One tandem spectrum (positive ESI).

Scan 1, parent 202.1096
79.0294:6 <C4H3N2+>, 93.0450:7 <C5H5N2+>, 103.9559:8, 120.0561:21 <C6H6N3+ loss of C4H6N2>, 121.0640:6, 121.9667:26, 134.0719:5 <C7H8N3+ loss of C3H4N2>, 144.9827:5,
161.0826:100 <C8H9N4+ loss of C2H3N>, 162.0787:4 <C7H8N5+ loss of C3H4>, 162.0862:8, 162.9931:13, 179.0072:5, 179.0933:12, 181.0039:15, 202.1095:26 <C10H12N5+ (precursor)>
Annotation: Composition C10H12N5+; not identified further. It comes off at 495 s.

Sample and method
Acquired on: Q Exactive
Method: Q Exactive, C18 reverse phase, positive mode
Run type: blank
Study: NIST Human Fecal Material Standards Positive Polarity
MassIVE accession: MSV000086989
